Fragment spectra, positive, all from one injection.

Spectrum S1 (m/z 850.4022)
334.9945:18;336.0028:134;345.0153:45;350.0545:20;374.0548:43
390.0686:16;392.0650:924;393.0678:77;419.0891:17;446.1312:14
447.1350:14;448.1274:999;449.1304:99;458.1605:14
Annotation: Unknown. It comes off at 334 s.

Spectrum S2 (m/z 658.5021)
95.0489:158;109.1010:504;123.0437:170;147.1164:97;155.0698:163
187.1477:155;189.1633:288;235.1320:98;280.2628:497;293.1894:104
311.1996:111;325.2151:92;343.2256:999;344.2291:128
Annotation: The ion is best explained as C40H68NO6+. It comes off at 350 s.
Peaks: 95.0489 C6H7O+; 109.1010 C8H13+; 123.0437 C7H7O2+; 147.1164 C11H15+; 155.0698 C8H11O3+; 187.1477 C14H19+; 189.1633 C14H21+; 235.1320 C14H19O3+; 280.2628 C18H34NO+; 293.1894 C21H25O+; 311.1996 C21H27O2+; 325.2151 C22H29O2+; 343.2256 C22H31O3+

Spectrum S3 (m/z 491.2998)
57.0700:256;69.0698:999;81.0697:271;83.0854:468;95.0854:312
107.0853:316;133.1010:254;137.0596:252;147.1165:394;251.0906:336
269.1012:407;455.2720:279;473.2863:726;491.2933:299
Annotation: Ion formula C28H43O7+; adduct and structure open. Confidence 0.97. It comes off at 416 s.
Peaks: 57.0700 C4H9+; 69.0698 C5H9+; 81.0697 C6H9+; 83.0854 C6H11+; 95.0854 C7H11+; 107.0853 C8H11+; 133.1010 C10H13+; 137.0596 C8H9O2+; 147.1165 C11H15+; 251.0906 C13H15O5+; 269.1012 C13H17O6+; 491.2933 C28H43O7+ precursor

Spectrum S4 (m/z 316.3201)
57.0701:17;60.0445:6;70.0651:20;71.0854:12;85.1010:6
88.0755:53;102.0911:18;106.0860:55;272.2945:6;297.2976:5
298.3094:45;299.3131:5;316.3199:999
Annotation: Level 3: related to the [M+H]+ ion of Lauryldiethanolamine, CCCCCCCCCCCCN(CCO)CCO, with +C3H6 (+42.0470 Da). Formula C19H41NO2, [M+H]+. Suggests C3H6 more (longer chain). The scaffold is a hypothesis. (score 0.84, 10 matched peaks). It comes off at 378 s.
Peaks: 57.0701 C4H9+; 60.0445 C2H6NO+; 70.0651 C4H8N+; 71.0854 C5H11+; 85.1010 C6H13+; 88.0755 C4H10NO+; 102.0911 C5H12NO+; 106.0860 C4H12NO2+; 272.2945 C17H38NO+ loss of C2H4O; 298.3094 C19H40NO+ loss of H2O; 316.3199 C19H42NO2+ precursor

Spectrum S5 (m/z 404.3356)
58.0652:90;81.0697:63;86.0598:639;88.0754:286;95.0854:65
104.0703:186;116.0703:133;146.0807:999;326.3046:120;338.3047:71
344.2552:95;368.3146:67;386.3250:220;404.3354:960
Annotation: Ion formula C22H46NO5+; adduct and structure open. Confidence 0.98. It comes off at 383 s.
Peaks: 58.0652 C3H8N+; 81.0697 C6H9+; 86.0598 C4H8NO+; 88.0754 C4H10NO+; 95.0854 C7H11+; 104.0703 C4H10NO2+; 116.0703 C5H10NO2+; 146.0807 C6H12NO3+; 326.3046 C20H40NO2+ loss of C2H6O3; 338.3047 C21H40NO2+ loss of CH6O3; 368.3146 C22H42NO3+ loss of 2 H2O; 386.3250 C22H44NO4+ loss of H2O; 404.3354 C22H46NO5+ precursor

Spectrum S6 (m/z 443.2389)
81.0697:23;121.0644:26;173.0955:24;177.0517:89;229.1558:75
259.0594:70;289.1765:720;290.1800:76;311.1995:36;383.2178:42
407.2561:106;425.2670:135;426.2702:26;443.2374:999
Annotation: Ion C24H36NaO6+, likely [M+Na]+ of C24H36O6; structure open. Confidence 0.96. It comes off at 325 s.
Peaks: 177.0517 C8H10NaO3+; 229.1558 C14H22NaO+; 289.1765 C16H26NaO3+ loss of C8H10O3; 311.1995 C21H27O2+ loss of C3H9NaO4; 383.2178 C22H32NaO4+ loss of C2H4O2; 443.2374 C24H36NaO6+ precursor

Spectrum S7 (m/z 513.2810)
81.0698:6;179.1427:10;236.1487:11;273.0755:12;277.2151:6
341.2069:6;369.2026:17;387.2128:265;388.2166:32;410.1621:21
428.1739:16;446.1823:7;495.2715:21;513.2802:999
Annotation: Ion C28H42NaO7+, likely [M+Na]+ of C28H42O7; structure open. Confidence 0.94. It comes off at 329 s.
Peaks: 273.0755 C15H13O5+; 369.2026 C21H30NaO4+ loss of C7H12O3; 387.2128 C21H32NaO5+ loss of C7H10O2; 495.2715 C28H40NaO6+ loss of H2O; 513.2802 C28H42NaO7+ precursor

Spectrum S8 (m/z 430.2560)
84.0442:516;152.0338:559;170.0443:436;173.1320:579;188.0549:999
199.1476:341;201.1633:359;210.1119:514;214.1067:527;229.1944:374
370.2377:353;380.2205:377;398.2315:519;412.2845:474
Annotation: Ion C25H36NO5+, likely [M+H]+ of C25H35NO5; structure open. Confidence 0.91. It comes off at 339 s.
Peaks: 84.0442 C4H6NO+; 152.0338 C7H6NO3+; 170.0443 C7H8NO4+; 173.1320 C13H17+; 188.0549 C7H10NO5+; 199.1476 C15H19+; 201.1633 C15H21+; 210.1119 C11H16NO3+; 214.1067 C10H16NO4+; 229.1944 C17H25+; 370.2377 C23H32NO3+ loss of C2H4O2; 380.2205 C24H30NO3+ loss of CH6O2; 398.2315 C24H32NO4+ loss of CH4O

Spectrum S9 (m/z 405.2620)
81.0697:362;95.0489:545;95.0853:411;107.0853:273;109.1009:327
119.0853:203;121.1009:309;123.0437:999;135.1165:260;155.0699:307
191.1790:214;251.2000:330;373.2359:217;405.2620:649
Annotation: Ion C24H37O5+, likely [M+H]+ of C24H36O5; structure open. Confidence 0.80. It comes off at 414 s.
Peaks: 81.0697 C6H9+; 95.0489 C6H7O+; 95.0853 C7H11+; 107.0853 C8H11+; 109.1009 C8H13+; 119.0853 C9H11+; 123.0437 C7H7O2+; 135.1165 C10H15+; 155.0699 C8H11O3+; 191.1790 C14H23+; 251.2000 C16H27O2+ loss of C8H10O3; 373.2359 C23H33O4+ loss of CH4O; 405.2620 C24H37O5+ precursor

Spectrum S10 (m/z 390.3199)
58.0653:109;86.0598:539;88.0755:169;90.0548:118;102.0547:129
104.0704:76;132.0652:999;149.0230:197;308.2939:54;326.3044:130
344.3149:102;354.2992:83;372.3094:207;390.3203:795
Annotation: Ion C21H44NO5+, likely [M+H]+ of C21H43NO5; structure open. Confidence 0.99. It comes off at 364 s.
Peaks: 58.0653 C3H8N+; 86.0598 C4H8NO+; 88.0755 C4H10NO+; 90.0548 C3H8NO2+; 102.0547 C4H8NO2+; 104.0704 C4H10NO2+; 132.0652 C5H10NO3+; 308.2939 C20H38NO+ loss of CH6O4; 326.3044 C20H40NO2+ loss of CH2O2 + H2O; 344.3149 C20H42NO3+ loss of CH2O2; 354.2992 C21H40NO3+ loss of 2 H2O; 372.3094 C21H42NO4+ loss of H2O; 390.3203 C21H44NO5+ precursor

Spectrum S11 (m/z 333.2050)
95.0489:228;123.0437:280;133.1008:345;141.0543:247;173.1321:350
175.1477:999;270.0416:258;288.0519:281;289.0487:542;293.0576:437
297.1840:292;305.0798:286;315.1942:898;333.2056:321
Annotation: Ion C20H29O4+, likely [M+H]+ of C20H28O4; structure open. Confidence 0.98. It comes off at 320 s.
Peaks: 95.0489 C6H7O+; 123.0437 C7H7O2+; 133.1008 C10H13+; 141.0543 C7H9O3+ loss of C13H20O; 173.1321 C13H17+ loss of C7H12O4; 175.1477 C13H19+ loss of C7H10O4; 297.1840 C20H25O2+ loss of 2 H2O; 315.1942 C20H27O3+ loss of H2O; 333.2056 C20H29O4+ precursor
Candidates for C20H28O4 [M+H]+, with the chance of each: 0.23 Marrubiin, CC1CC2OC(=O)C3(C)CCCC(C)(C23)C1(O)CCc1ccoc1; 0.03 CC1=CCCC2C1(C)C(O)CC(C)C21CC(c2ccoc2)OC1O; 0.74 something else

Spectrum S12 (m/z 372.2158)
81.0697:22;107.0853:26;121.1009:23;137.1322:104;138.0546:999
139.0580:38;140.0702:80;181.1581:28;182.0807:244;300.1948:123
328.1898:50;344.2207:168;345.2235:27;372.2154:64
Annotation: Ion formula C22H30NO4+; adduct and structure open. Confidence 0.95. It comes off at 324 s.
Peaks: 137.1322 C10H17+; 138.0546 C7H8NO2+; 140.0702 C7H10NO2+; 182.0807 C9H12NO3+ loss of C13H18O; 300.1948 C19H26NO2+ loss of C3H4O2; 328.1898 C20H26NO3+ loss of C2H4O; 344.2207 C21H30NO3+ loss of CO; 372.2154 C22H30NO4+ precursor

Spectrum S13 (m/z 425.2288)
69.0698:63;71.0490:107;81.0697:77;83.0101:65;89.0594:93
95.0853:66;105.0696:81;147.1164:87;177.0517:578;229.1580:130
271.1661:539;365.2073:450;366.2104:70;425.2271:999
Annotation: Ion C24H34NaO5+, likely [M+Na]+ of C24H34O5; structure open. Confidence 0.95. It comes off at 399 s.
Peaks: 69.0698 C5H9+; 71.0490 C4H7O+; 81.0697 C6H9+; 83.0101 C2H4NaO2+; 95.0853 C7H11+; 105.0696 C8H9+; 147.1164 C11H15+; 177.0517 C8H10NaO3+; 229.1580 C16H21O+ loss of C8H13NaO4; 271.1661 C16H24NaO2+ loss of C8H10O3; 365.2073 C22H30NaO3+ loss of C2H4O2; 425.2271 C24H34NaO5+ precursor

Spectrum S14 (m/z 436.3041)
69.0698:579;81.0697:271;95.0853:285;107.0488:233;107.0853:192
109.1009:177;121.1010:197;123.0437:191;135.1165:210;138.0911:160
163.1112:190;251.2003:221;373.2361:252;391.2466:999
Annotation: Ion formula probably C25H42NO5+. Confidence 0.81. It comes off at 397 s.
Peaks: 69.0698 C5H9+; 81.0697 C6H9+; 95.0853 C7H11+; 107.0488 C7H7O+; 107.0853 C8H11+; 109.1009 C8H13+; 123.0437 C7H7O2+; 135.1165 C10H15+; 163.1112 C11H15O+; 251.2003 C16H27O2+ loss of C9H15NO3; 373.2361 C23H33O4+ loss of C2H9NO; 391.2466 C23H35O5+ loss of C2H7N

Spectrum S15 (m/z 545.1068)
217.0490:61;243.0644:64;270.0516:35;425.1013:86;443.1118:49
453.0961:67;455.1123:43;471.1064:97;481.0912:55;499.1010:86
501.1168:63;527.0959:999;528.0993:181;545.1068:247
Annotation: Ion C29H21O11+, likely [M+H]+ of C29H20O11; structure open. Confidence 0.97. It comes off at 361 s.
Peaks: 217.0490 C12H9O4+; 243.0644 C14H11O4+; 425.1013 C26H17O6+ loss of C3H4O5; 443.1118 C26H19O7+ loss of C3H2O4; 453.0961 C27H17O7+ loss of C2H4O4; 455.1123 C27H19O7+ loss of C2H2O4; 471.1064 C27H19O8+ loss of C2H2O3; 481.0912 C28H17O8+ loss of CH2O2 + H2O; 499.1010 C28H19O9+ loss of CH2O2; 501.1168 C28H21O9+ loss of CO2; 527.0959 C29H19O10+ loss of H2O; 545.1068 C29H21O11+ precursor

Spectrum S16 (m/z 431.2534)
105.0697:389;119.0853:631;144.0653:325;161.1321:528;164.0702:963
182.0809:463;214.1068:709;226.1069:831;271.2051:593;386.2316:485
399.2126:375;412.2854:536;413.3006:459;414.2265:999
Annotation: Ion formula C24H35N2O5+; adduct and structure open. Confidence 0.97. It comes off at 357 s.
Peaks: 105.0697 C8H9+; 119.0853 C9H11+; 144.0653 C6H10NO3+; 161.1321 C12H17+; 164.0702 C9H10NO2+; 182.0809 C9H12NO3+; 214.1068 C10H16NO4+; 226.1069 C11H16NO4+; 271.2051 C19H27O+ loss of C5H8N2O4; 386.2316 C23H32NO4+ loss of CH3NO; 414.2265 C24H32NO5+ loss of NH3

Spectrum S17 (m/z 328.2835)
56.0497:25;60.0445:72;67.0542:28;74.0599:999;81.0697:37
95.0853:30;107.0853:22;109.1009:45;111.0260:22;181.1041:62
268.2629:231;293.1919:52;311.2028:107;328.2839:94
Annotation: Ion formula C19H38NO3+; adduct and structure open. Confidence 0.99. It comes off at 358 s.
Peaks: 60.0445 C2H6NO+; 74.0599 C3H8NO+; 109.1009 C8H13+; 268.2629 C17H34NO+ loss of C2H4O2; 328.2839 C19H38NO3+ precursor

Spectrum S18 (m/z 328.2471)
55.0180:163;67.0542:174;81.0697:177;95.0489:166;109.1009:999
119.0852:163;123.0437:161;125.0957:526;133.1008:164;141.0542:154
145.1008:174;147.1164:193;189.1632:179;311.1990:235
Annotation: Ion C18H34NO4+, likely [M+NH4]+ of C18H30O4; structure open. Confidence 0.96. It comes off at 384 s.
Peaks: 55.0180 C3H3O+; 67.0542 C5H7+; 81.0697 C6H9+; 95.0489 C6H7O+; 109.1009 C8H13+; 119.0852 C9H11+; 123.0437 C7H7O2+; 125.0957 C8H13O+; 133.1008 C10H13+ loss of C8H21NO4; 141.0542 C7H9O3+ loss of C11H25NO; 145.1008 C11H13+ loss of C7H21NO4; 147.1164 C11H15+ loss of C7H19NO4

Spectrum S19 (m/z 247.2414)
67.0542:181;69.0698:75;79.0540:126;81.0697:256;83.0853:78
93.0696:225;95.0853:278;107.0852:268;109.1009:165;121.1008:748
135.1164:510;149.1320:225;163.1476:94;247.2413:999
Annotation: Ion formula C18H31+; adduct and structure open. Confidence 1.00. It comes off at 386 s.
Peaks: 67.0542 C5H7+ loss of C13H24; 69.0698 C5H9+ loss of C13H22; 79.0540 C6H7+ loss of C12H24; 81.0697 C6H9+ loss of C12H22; 83.0853 C6H11+ loss of C12H20; 93.0696 C7H9+ loss of C11H22; 95.0853 C7H11+ loss of C11H20; 107.0852 C8H11+ loss of C10H20; 109.1009 C8H13+ loss of C10H18; 135.1164 C10H15+ loss of C8H16; 149.1320 C11H17+ loss of C7H14; 163.1476 C12H19+ loss of C6H12; 247.2413 C18H31+ precursor

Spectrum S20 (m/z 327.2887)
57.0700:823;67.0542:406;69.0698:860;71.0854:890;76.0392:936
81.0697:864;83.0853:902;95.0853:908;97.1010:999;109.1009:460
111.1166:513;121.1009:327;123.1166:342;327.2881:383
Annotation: Ion formula C20H39O3+; adduct and structure open. Confidence 0.97. It comes off at 407 s.
Peaks: 57.0700 C4H9+; 67.0542 C5H7+; 69.0698 C5H9+; 71.0854 C5H11+; 81.0697 C6H9+; 83.0853 C6H11+; 95.0853 C7H11+; 97.1010 C7H13+; 109.1009 C8H13+; 111.1166 C8H15+; 123.1166 C9H15+; 327.2881 C20H39O3+ precursor

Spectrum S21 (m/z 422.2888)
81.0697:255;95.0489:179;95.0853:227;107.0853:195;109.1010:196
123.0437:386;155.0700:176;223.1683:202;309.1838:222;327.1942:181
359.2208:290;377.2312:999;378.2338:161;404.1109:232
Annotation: Ion C24H40NO5+, likely [M+NH4]+ of C24H36O5; structure open. Confidence 0.96. It comes off at 342 s.
Peaks: 81.0697 C6H9+; 95.0489 C6H7O+; 95.0853 C7H11+; 107.0853 C8H11+; 109.1010 C8H13+; 123.0437 C7H7O2+; 155.0700 C8H11O3+; 223.1683 C14H23O2+ loss of C10H17NO3; 309.1838 C21H25O2+ loss of C3H15NO3; 327.1942 C21H27O3+ loss of C3H13NO2; 359.2208 C22H31O4+ loss of C2H9NO; 377.2312 C22H33O5+ loss of C2H7N

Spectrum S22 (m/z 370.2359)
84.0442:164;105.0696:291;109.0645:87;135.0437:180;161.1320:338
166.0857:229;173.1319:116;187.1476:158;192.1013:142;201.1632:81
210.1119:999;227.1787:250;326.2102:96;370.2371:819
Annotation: Ion formula C23H32NO3+; adduct and structure open. Confidence 0.93. It comes off at 344 s.
Peaks: 84.0442 C4H6NO+; 105.0696 C8H9+; 109.0645 C7H9O+; 135.0437 C8H7O2+; 161.1320 C12H17+; 166.0857 C9H12NO2+; 173.1319 C13H17+ loss of C10H15NO3; 187.1476 C14H19+ loss of C9H13NO3; 192.1013 C11H14NO2+ loss of C12H18O; 201.1632 C15H21+ loss of C8H11NO3; 210.1119 C11H16NO3+ loss of C12H16; 227.1787 C17H23+ loss of C6H9NO3; 326.2102 C21H28NO2+ loss of C2H4O; 370.2371 C23H32NO3+ precursor

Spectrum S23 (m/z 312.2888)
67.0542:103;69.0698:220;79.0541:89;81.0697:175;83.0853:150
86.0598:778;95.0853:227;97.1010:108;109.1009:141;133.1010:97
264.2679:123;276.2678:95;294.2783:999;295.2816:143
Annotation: Ion formula C19H38NO2+; adduct and structure open. Confidence 1.00. It comes off at 366 s.
Peaks: 67.0542 C5H7+; 69.0698 C5H9+; 79.0541 C6H7+; 81.0697 C6H9+; 83.0853 C6H11+; 86.0598 C4H8NO+; 95.0853 C7H11+; 97.1010 C7H13+; 109.1009 C8H13+; 133.1010 C10H13+ loss of C9H25NO2; 264.2679 C18H34N+ loss of CH4O2; 276.2678 C19H34N+ loss of 2 H2O; 294.2783 C19H36NO+ loss of H2O

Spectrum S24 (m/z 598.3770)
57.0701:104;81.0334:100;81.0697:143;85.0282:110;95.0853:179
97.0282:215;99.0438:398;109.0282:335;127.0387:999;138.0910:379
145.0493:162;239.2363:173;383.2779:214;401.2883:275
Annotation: Ion formula C28H56NO12+; adduct and structure open. Confidence 1.00. It comes off at 400 s.
Peaks: 57.0701 C4H9+; 81.0334 C5H5O+; 81.0697 C6H9+; 85.0282 C4H5O2+; 95.0853 C7H11+; 97.0282 C5H5O2+; 99.0438 C5H7O2+; 109.0282 C6H5O2+; 127.0387 C6H7O3+; 145.0493 C6H9O4+; 239.2363 C16H31O+; 401.2883 C22H41O6+ loss of C6H15NO6

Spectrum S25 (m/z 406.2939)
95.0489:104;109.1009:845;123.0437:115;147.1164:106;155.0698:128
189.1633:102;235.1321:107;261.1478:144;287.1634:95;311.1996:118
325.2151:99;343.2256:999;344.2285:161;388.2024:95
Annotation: Ion C24H40NO4+, likely [M+NH4]+ of C24H36O4; structure open. Confidence 0.99. It comes off at 336 s.
Peaks: 95.0489 C6H7O+; 109.1009 C8H13+; 123.0437 C7H7O2+; 147.1164 C11H15+; 155.0698 C8H11O3+; 189.1633 C14H21+; 235.1321 C14H19O3+ loss of C10H21NO; 261.1478 C16H21O3+ loss of C8H19NO; 311.1996 C21H27O2+ loss of C3H13NO2; 325.2151 C22H29O2+ loss of C2H11NO2; 343.2256 C22H31O3+ loss of C2H9NO

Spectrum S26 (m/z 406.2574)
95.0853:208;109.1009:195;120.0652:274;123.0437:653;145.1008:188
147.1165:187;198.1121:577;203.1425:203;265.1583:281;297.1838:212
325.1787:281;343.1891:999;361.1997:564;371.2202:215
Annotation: Ion formula C23H36NO5+; adduct and structure open. Confidence 0.99. It comes off at 320 s.
Peaks: 95.0853 C7H11+; 109.1009 C8H13+; 123.0437 C7H7O2+; 145.1008 C11H13+; 147.1165 C11H15+; 198.1121 C10H16NO3+; 203.1425 C14H19O+; 297.1838 C20H25O2+ loss of C3H11NO3; 325.1787 C21H25O3+ loss of C2H11NO2; 343.1891 C21H27O4+ loss of C2H9NO; 361.1997 C21H29O5+ loss of C2H7N; 371.2202 C23H31O4+ loss of H2O + NH3

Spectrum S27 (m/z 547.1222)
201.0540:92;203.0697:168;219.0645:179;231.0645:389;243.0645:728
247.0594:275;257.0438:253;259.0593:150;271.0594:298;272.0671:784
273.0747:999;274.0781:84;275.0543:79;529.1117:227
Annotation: Ion C29H23O11+, likely [M+H]+ of C29H22O11; structure open. Confidence 0.91. It comes off at 347 s.
Peaks: 201.0540 C12H9O3+; 203.0697 C12H11O3+; 219.0645 C12H11O4+; 231.0645 C13H11O4+; 243.0645 C14H11O4+; 247.0594 C13H11O5+; 257.0438 C14H9O5+; 259.0593 C14H11O5+; 271.0594 C15H11O5+; 272.0671 C15H12O5+•; 273.0747 C15H13O5+; 275.0543 C14H11O6+; 529.1117 C29H21O10+ loss of H2O

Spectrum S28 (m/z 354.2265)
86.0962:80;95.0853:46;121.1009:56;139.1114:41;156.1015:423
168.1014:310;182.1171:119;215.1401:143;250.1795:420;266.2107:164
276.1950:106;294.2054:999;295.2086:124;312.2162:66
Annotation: Ion C19H32NO5+, likely [M+H]+ of C19H31NO5; structure open. Confidence 0.94. It comes off at 321 s.
Peaks: 86.0962 C5H12N+; 95.0853 C7H11+; 139.1114 C9H15O+; 156.1015 C8H14NO2+ loss of C11H18O3; 168.1014 C9H14NO2+ loss of C10H18O3; 182.1171 C10H16NO2+ loss of C9H16O3; 250.1795 C15H24NO2+ loss of C4H8O3; 266.2107 C16H28NO2+ loss of C3H4O3; 276.1950 C17H26NO2+ loss of C2H6O3; 294.2054 C17H28NO3+ loss of C2H4O2; 312.2162 C17H30NO4+ loss of C2H2O

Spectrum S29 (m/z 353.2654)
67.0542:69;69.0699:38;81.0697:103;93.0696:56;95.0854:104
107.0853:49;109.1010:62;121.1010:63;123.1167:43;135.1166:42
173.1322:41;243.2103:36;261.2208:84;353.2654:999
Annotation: Ion C19H38NaO4+, likely [M+Na]+ of C19H38O4; structure open. This ion alone may not settle the call. Confidence 0.90. It comes off at 414 s.
Peaks: 67.0542 C5H7+; 69.0699 C5H9+; 81.0697 C6H9+; 93.0696 C7H9+; 95.0854 C7H11+; 107.0853 C8H11+; 109.1010 C8H13+; 123.1167 C9H15+; 135.1166 C10H15+; 173.1322 C13H17+ loss of C6H21NaO4; 243.2103 C18H27+ loss of CH11NaO4; 261.2208 C18H29O+ loss of CH9NaO3; 353.2654 C19H38NaO4+ precursor

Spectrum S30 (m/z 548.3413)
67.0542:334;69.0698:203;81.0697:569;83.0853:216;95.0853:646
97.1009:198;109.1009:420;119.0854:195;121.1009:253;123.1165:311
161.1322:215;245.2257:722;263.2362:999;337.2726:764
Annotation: Ion C27H50NO10+, likely [M+NH4]+ of C27H46O10; structure open. Confidence 0.92. It comes off at 395 s.
Peaks: 67.0542 C5H7+; 69.0698 C5H9+; 81.0697 C6H9+; 83.0853 C6H11+; 95.0853 C7H11+; 97.1009 C7H13+; 109.1009 C8H13+; 119.0854 C9H11+; 123.1165 C9H15+; 161.1322 C12H17+; 245.2257 C18H29+; 263.2362 C18H31O+; 337.2726 C21H37O3+

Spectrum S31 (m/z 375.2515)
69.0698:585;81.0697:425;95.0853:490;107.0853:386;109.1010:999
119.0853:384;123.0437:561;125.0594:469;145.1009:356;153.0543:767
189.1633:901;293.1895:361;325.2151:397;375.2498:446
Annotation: Ion formula C23H35O4+; adduct and structure open. Confidence 0.99. It comes off at 414 s.
Peaks: 69.0698 C5H9+; 81.0697 C6H9+; 95.0853 C7H11+; 107.0853 C8H11+; 109.1010 C8H13+; 119.0853 C9H11+; 123.0437 C7H7O2+; 125.0594 C7H9O2+; 145.1009 C11H13+; 153.0543 C8H9O3+; 189.1633 C14H21+ loss of C9H14O4; 293.1895 C21H25O+ loss of C2H10O3; 325.2151 C22H29O2+ loss of CH6O2; 375.2498 C23H35O4+ precursor

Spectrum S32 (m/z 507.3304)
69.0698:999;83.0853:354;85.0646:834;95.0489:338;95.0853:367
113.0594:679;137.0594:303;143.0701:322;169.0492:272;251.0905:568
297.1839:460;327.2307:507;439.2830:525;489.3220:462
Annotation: Ion formula C29H47O7+; adduct and structure open. Confidence 0.94. It comes off at 352 s.
Peaks: 69.0698 C5H9+; 83.0853 C6H11+; 85.0646 C5H9O+; 95.0489 C6H7O+; 95.0853 C7H11+; 113.0594 C6H9O2+; 137.0594 C8H9O2+; 143.0701 C7H11O3+; 169.0492 C8H9O4+; 251.0905 C13H15O5+; 327.2307 C22H31O2+ loss of C7H16O5; 439.2830 C28H39O4+ loss of CH8O3

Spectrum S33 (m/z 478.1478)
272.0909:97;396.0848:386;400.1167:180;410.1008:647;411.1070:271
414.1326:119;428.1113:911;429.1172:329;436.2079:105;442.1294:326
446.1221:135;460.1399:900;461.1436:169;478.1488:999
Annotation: Ion C26H24NO8+, likely [M+H]+ of C26H23NO8; structure open. Confidence 0.96. It comes off at 328 s.
Peaks: 272.0909 C15H14NO4+; 396.0848 C24H14NO5+ loss of C2H10O3; 400.1167 C24H18NO5+ loss of C2H6O3; 410.1008 C25H16NO5+ loss of CH8O3; 414.1326 C25H20NO5+ loss of CH2O2 + H2O; 428.1113 C25H18NO6+ loss of CH6O2; 446.1221 C25H20NO7+ loss of CH4O; 478.1488 C26H24NO8+ precursor

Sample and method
Sample origin: Alternaria
MS platform: Q Exactive
Material: fungal culture extract
Method: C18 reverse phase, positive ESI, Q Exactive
Time: 3 weeks
Extract: ethyl acetate
Project: Chemical and Genetic Fungal Diversity
MassIVE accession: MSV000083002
